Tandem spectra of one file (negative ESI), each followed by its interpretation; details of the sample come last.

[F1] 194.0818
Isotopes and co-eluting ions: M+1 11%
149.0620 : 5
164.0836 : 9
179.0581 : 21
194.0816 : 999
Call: Ion C10H12NO3-, likely [M-H]- of C10H13NO3; structure open. Estimated probability 0.99. Retention 6.9 min. Energy setting: 40.
Chance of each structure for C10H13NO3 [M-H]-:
  2-tert-butyl-4-nitrophenol, CC(C)(C)c1cc([N+](=O)[O-])ccc1O: 15%
  not listed: 85%
Fragment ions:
  179.0581 C9H9NO3-•
  194.0816 C10H12NO3- precursor

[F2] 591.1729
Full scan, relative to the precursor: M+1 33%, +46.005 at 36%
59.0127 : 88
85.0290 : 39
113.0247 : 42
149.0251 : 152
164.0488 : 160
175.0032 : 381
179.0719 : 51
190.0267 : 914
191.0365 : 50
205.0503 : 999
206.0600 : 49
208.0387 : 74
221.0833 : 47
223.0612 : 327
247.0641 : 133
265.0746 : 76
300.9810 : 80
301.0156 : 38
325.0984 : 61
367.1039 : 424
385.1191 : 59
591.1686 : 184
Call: The ion is C28H31O14-. Likely class: Cinnamic acids and derivatives. Estimated probability 1.00. Retention 5.6 min. Energy setting: 40.
Fragment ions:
  59.0127 C2H3O2-
  113.0247 C5H5O3-
  190.0267 C10H6O4-•
  205.0503 C11H9O4-
  591.1686 C28H31O14- precursor

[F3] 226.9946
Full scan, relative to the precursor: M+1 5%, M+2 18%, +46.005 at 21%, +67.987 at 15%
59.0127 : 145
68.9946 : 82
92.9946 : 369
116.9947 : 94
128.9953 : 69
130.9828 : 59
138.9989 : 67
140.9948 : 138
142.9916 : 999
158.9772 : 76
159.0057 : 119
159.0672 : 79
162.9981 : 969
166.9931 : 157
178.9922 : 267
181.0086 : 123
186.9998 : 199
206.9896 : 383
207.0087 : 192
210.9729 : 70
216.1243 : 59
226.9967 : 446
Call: The ion is C5H2F7O2-. Estimated probability 0.97. Retention 5.6 min. Energy setting: 40.
Fragment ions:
  68.9946 CF3-
  92.9946 C3F3-
  116.9947 C5F3-
  128.9953 C3HF4O- loss of C2HF3O
  138.9989 C2HF6- loss of C3HFO2
  142.9916 C4F5- loss of CH2F2O2
  162.9981 C4HF6- loss of CHFO2
  166.9931 C3HF6O- loss of C2HFO
  178.9922 C4HF6O- loss of CHFO

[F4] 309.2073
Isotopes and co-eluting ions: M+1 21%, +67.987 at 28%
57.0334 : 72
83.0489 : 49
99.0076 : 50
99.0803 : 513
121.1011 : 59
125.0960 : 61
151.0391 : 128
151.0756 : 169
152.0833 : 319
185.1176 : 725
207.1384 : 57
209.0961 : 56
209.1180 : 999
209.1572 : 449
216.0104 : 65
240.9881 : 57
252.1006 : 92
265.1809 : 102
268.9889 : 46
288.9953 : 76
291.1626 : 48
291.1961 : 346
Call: C18H30O4, [M-H]-: dihydroalbocycline or an isomer (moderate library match). COC1C=CC(C)(O)CCC(=O)OC(C)C(C)CCC=C1C. Retention 6.6 min. Energy setting: 40.
Fragment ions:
  57.0334 C3H5O-
  83.0489 C5H7O-
  99.0803 C6H11O-
  121.1011 C9H13-
  125.0960 C8H13O-
  185.1176 C10H17O3-
  207.1384 C13H19O2-
  209.1180 C12H17O3-

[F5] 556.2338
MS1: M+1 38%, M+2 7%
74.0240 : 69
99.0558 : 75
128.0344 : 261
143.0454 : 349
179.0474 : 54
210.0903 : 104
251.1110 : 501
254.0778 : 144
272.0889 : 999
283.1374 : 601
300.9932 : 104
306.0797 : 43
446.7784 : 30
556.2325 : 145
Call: The ion is C25H38N3O9S-. Likely class: Carboxylic acids and derivatives. Estimated probability 0.97. Retention 6.2 min. Energy setting: 40.
Fragment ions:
  74.0240 C2H4NO2-
  99.0558 C4H7N2O-
  128.0344 C5H6NO3-
  143.0454 C5H7N2O3-
  272.0889 C12H16O7-•
  283.1374 C11H23O8-
  306.0797 C15H16NO4S-
  556.2325 C25H38N3O9S- precursor

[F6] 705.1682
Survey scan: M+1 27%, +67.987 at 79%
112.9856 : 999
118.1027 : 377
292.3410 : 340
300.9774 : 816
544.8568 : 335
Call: Ion C29H33F3N2O13P-; neutral C29H34F3N2O13P, RDBE 13; structure open. Retention 8.3 min. Energy setting: 40.
Fragment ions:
  112.9856 C2F3O2-
  118.1027 C6H13FN-

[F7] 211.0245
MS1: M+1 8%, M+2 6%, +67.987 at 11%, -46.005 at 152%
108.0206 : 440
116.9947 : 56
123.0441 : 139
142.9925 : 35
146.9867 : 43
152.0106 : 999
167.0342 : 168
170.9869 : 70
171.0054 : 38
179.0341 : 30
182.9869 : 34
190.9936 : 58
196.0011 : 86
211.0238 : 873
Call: The ion is C9H7O6-. Likely class: Benzene and substituted derivatives. Estimated probability 1.00. Retention 5.4 min. Energy setting: 40.
Fragment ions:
  108.0206 C6H4O2-•
  123.0441 C7H7O2- loss of C2O4
  152.0106 C7H4O4-•
  167.0342 C8H7O4- loss of CO2
  211.0238 C9H7O6- precursor

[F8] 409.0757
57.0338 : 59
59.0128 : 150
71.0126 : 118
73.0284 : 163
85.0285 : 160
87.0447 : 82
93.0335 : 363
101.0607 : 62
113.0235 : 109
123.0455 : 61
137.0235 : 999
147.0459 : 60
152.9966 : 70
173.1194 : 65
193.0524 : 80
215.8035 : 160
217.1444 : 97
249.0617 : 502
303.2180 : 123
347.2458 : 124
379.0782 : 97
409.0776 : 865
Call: Ion C16H18NaO11-, likely [M+Na-2H]- of C16H20O11; structure open. Another ion of the same compound would help confirm this. Estimated probability 0.91. Retention 5.6 min. Energy setting: 40.
Fragment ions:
  57.0338 C3H5O-
  59.0128 C2H3O2-
  71.0126 C3H3O2-
  73.0284 C3H5O2-
  85.0285 C4H5O2-
  87.0447 C4H7O2-
  93.0335 C6H5O-
  101.0607 C5H9O2-
  113.0235 C5H5O3-
  137.0235 C7H5O3-
  409.0776 C16H18NaO11- precursor

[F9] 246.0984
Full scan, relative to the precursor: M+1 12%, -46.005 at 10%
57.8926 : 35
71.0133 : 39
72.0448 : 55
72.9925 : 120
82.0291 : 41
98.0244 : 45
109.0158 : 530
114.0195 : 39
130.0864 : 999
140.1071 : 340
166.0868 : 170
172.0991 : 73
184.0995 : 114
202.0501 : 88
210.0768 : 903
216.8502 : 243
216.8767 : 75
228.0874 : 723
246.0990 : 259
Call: The ion is C10H16NO6-. Likely class: Carboxylic acids and derivatives. Estimated probability 1.00. Retention 5.4 min. Energy setting: 40.
Fragment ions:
  72.0448 C3H6NO-
  72.9925 C2HO3-
  82.0291 C4H4NO-
  98.0244 C4H4NO2-
  109.0158 C5H3NO2-•
  130.0864 C6H12NO2-
  140.1071 C8H14NO-
  166.0868 C9H12NO2- loss of CH4O4
  210.0768 C10H12NO4- loss of 2 H2O
  246.0990 C10H16NO6- precursor

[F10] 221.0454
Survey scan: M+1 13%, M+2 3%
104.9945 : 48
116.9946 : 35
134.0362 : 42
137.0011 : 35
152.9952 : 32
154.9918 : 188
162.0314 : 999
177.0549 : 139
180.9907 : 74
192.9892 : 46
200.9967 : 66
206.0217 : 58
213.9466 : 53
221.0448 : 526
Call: Ion C11H9O5-, likely [M-H]- of C11H10O5; structure open. Estimated probability 0.98. Retention 5.6 min. Energy setting: 40.
Fragment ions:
  162.0314 C9H6O3-•
  177.0549 C10H9O3- loss of CO2
  221.0448 C11H9O5- precursor

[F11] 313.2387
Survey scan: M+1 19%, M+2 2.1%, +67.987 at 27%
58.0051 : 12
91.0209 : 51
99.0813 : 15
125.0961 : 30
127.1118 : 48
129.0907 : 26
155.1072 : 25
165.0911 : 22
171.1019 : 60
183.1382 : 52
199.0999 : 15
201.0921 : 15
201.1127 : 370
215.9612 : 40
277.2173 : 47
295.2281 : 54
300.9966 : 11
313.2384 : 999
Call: C18H34O4, seen as [M-H]-: FA 18:1;O2. Retention 7.3 min. Energy setting: 40.
Fragment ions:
  125.0961 C8H13O-
  127.1118 C8H15O-
  129.0907 C7H13O2-
  155.1072 C9H15O2-
  165.0911 C10H13O2-
  171.1019 C9H15O3-
  183.1382 C11H19O2-
  201.1127 C10H17O4-
  313.2384 C18H33O4- precursor

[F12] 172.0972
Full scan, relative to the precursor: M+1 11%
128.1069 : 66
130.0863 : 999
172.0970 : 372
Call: Ion C8H14NO3-, likely [M-H]- of C8H15NO3; structure open. Estimated probability 1.00. Retention 5.5 min. Energy setting: 40.
Chance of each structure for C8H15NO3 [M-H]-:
  N-acetyl-l-leucine, CC(=O)NC(CC(C)C)C(=O)O: 31%
  N-Acetyl-allo-isoleucine, CCC(C)C(NC(C)=O)C(=O)O: 7%
  N-acetyl-d-norleucine, CCCCC(NC(C)=O)C(=O)O: 4%
  not listed: 58%
Fragment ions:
  128.1069 C7H14NO- loss of CO2
  130.0863 C6H12NO2- loss of C2H2O
  172.0970 C8H14NO3- precursor

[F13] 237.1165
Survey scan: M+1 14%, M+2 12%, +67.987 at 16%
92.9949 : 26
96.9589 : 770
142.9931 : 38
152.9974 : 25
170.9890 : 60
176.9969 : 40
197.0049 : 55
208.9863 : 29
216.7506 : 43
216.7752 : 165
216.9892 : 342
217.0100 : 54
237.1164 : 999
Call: Ion C10H21O4S-, likely [M-H]- of C10H22O4S; structure open. Likely class: Organic sulfuric acids and derivatives. Estimated probability 0.97. Retention 7.0 min. Energy setting: 40.
Chance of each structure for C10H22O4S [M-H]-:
  decyl hydrogen sulfate, CCCCCCCCCCOS(=O)(=O)O: 24%
  decan-2-yl hydrogen sulfate, CCCCCCCCC(C)OS(=O)(=O)O: 3%
  not listed: 73%
Fragment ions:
  96.9589 HO4S-
  237.1164 C10H21O4S- precursor

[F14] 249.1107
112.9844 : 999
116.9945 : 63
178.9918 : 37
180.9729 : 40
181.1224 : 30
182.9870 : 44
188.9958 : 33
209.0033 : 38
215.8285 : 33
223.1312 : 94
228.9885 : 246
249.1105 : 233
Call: Ion C12H18NaO4-, likely [M+Na-2H]- of C12H20O4; structure open. Another ion of the same compound would help confirm this. Estimated probability 0.92. Retention 6.3 min. Energy setting: 40.
Fragment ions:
  112.9844 C2H2NaO4-
  249.1105 C12H18NaO4- precursor

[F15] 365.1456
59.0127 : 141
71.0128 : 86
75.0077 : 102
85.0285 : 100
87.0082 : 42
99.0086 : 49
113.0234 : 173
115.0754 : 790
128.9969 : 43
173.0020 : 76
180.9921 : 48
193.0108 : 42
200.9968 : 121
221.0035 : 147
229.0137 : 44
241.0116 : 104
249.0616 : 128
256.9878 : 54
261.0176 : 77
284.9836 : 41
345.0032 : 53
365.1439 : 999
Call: The ion is C15H25O10-. Estimated probability 0.91. Retention 5.8 min. Energy setting: 40.
Fragment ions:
  59.0127 C2H3O2-
  71.0128 C3H3O2-
  75.0077 C2H3O3-
  85.0285 C4H5O2-
  87.0082 C3H3O3-
  99.0086 C4H3O3-
  113.0234 C5H5O3-
  115.0754 C6H11O2-
  365.1439 C15H25O10- precursor

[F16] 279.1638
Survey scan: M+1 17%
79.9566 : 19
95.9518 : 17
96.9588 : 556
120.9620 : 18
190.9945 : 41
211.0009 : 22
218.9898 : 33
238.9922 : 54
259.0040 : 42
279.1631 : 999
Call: Ion C13H27O4S-, likely [M-H]- of C13H28O4S; structure open. Likely class: Organic sulfuric acids and derivatives. Estimated probability 0.92. Retention 8.0 min. Energy setting: 40.
Chance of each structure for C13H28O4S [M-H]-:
  tridecyl hydrogen sulfate, CCCCCCCCCCCCCOS(=O)(=O)O: 19%
  2-methyldodecyl hydrogen sulfate, CCCCCCCCCCC(C)COS(=O)(=O)O: 3%
  not listed: 78%
Fragment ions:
  96.9588 HO4S-
  279.1631 C13H27O4S- precursor

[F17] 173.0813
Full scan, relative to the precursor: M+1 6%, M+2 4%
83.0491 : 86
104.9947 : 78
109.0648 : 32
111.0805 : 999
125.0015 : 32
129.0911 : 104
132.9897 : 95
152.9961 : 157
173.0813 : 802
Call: Ion C8H13O4-, likely [M-H]- of C8H14O4; structure open. Likely class: Fatty Acyls. Estimated probability 0.98. Retention 5.6 min. Energy setting: 40.
Chance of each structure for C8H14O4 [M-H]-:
  Suberic acid, O=C(O)CCCCCCC(=O)O: 43%
  not listed: 57%
Fragment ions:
  83.0491 C5H7O- loss of C3H6O3
  111.0805 C7H11O- loss of CH2O3
  129.0911 C7H13O2- loss of CO2
  173.0813 C8H13O4- precursor

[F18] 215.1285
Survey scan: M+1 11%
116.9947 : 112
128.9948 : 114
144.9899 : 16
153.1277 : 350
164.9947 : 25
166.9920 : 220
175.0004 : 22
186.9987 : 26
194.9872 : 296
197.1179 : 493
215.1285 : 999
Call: Ion C11H19O4-, likely [M-H]- of C11H20O4; structure open. Likely class: Fatty Acyls. Estimated probability 1.00. Retention 6.2 min. Energy setting: 40.
Chance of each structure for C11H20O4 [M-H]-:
  Undecanedioic acid, O=C(O)CCCCCCCCCC(=O)O: 29%
  not listed: 71%
Fragment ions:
  153.1277 C10H17O- loss of CH2O3
  197.1179 C11H17O3- loss of H2O
  215.1285 C11H19O4- precursor

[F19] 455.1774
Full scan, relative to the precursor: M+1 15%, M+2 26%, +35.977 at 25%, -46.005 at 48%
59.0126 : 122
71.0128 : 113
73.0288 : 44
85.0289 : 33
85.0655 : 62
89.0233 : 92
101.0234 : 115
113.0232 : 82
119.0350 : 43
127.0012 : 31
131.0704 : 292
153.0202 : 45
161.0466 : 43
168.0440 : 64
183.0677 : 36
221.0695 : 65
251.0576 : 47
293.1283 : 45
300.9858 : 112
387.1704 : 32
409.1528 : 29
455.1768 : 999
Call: The ion is C18H31O13-. Estimated probability 0.97. Retention 5.4 min. Energy setting: 40.
Fragment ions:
  59.0126 C2H3O2-
  71.0128 C3H3O2-
  73.0288 C3H5O2-
  85.0289 C4H5O2-
  85.0655 C5H9O-
  89.0233 C3H5O3-
  101.0234 C4H5O3-
  113.0232 C5H5O3-
  119.0350 C4H7O4-
  131.0704 C6H11O3-
  455.1768 C18H31O13- precursor

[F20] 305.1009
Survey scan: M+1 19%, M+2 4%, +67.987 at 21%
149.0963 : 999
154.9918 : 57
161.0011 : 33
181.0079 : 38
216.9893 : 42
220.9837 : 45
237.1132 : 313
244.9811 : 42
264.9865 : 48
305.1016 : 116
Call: Ion C14H18NaO6-, likely [M-H+HCOONa]- of C13H18O4; structure open. Another ion of the same compound would help confirm this. Estimated probability 0.92. Retention 5.8 min. Energy setting: 40.
Fragment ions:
  149.0963 C10H13O-
  305.1016 C14H18NaO6- precursor

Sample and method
Sample origin: Triticum aestivum
Instrument: Thermo Q Exactive HF-X Orbitrap
Method: negative polarity, C18
Strain: Zhengmai 7698
Extract: 80% methanol
Material: grain
Run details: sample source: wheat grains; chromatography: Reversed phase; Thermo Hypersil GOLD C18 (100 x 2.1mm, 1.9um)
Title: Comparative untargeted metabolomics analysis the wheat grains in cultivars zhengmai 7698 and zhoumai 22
